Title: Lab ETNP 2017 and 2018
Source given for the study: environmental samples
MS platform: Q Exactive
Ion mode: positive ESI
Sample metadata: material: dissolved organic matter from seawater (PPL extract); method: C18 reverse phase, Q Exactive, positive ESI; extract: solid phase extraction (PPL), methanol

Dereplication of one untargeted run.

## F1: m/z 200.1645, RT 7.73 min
# dominant (over 50%)
81.070 [C6H9+], 85.065 [C5H9O+], 95.086 [C7H11+], 147.117 [C11H15+]
# major (15 to 50%)
119.086 [C9H11+], 165.128 [C11H17O+], 183.138 [C11H19O2+]
# minor (4 to 15%)
91.054 [C7H7+], 97.065 [C6H9O+], 99.081 [C6H11O+], 105.070 [C8H9+], 121.101 [C9H13+], 123.117 [C9H15+], 137.133 [C10H17+]
What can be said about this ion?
Composition C11H22NO2+; not identified further. Confidence 0.96.

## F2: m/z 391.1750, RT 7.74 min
# dominant (over 50%)
149.024 [C8H5O3+], 391.173 [C21H27O7+ precursor]
# minor (4 to 15%)
93.070 [C7H9+], 95.049 [C6H7O+], 107.085 [C8H11+], 109.065 [C7H9O+], 145.101 [C11H13+], 167.034 [C8H7O4+], 313.144 [C19H21O4+], 313.180 [C20H25O3+], 331.155 [C19H23O5+], 345.171 [C20H25O5+], 373.163, 373.202
What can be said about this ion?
Composition C21H27O7+; not identified further. Confidence 0.99.

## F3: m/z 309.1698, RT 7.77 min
# dominant (over 50%)
85.065 [C5H9O+], 119.086 [C9H11+], 155.107 [C9H15O2+], 217.122 [C14H17O2+], 231.138 [C15H19O2+], 245.154 [C16H21O2+], 291.160 [C17H23O4+], 309.169 [C17H25O5+ precursor]
# major (15 to 50%)
95.086 [C7H11+], 97.065 [C6H9O+], 107.086 [C8H11+], 133.101 [C10H13+], 161.096 [C11H13O+], 231.102 [C14H15O3+]
Best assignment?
Composition C17H25O5+; not identified further. Confidence 1.00.

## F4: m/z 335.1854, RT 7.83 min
# dominant (over 50%)
317.175 [C19H25O4+], 335.185 [C19H27O5+ precursor]
# major (15 to 50%)
107.086 [C8H11+], 159.117 [C12H15+], 173.096 [C12H13O+], 187.112 [C13H15O+], 243.138 [C16H19O2+], 257.117 [C16H17O3+], 257.154 [C17H21O2+], 271.170 [C18H23O2+], 289.180 [C18H25O3+], 299.165 [C19H23O3+], 303.159 [C18H23O4+], 317.139
What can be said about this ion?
Composition C19H27O5+; not identified further. Confidence 1.00.

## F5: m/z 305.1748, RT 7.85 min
# dominant (over 50%)
305.175 [C18H25O4+ precursor]
# major (15 to 50%)
135.080 [C9H11O+], 157.101 [C12H13+], 159.117 [C12H15+], 163.076 [C10H11O2+], 171.117 [C13H15+], 185.097 [C13H13O+], 185.133 [C14H17+], 205.123 [C13H17O2+], 227.143 [C16H19O+], 245.117 [C15H17O3+], 245.154 [C16H21O2+], 259.169 [C17H23O2+], 287.164 [C18H23O3+]
Which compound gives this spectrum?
Composition C18H25O4+; not identified further. Confidence 1.00.
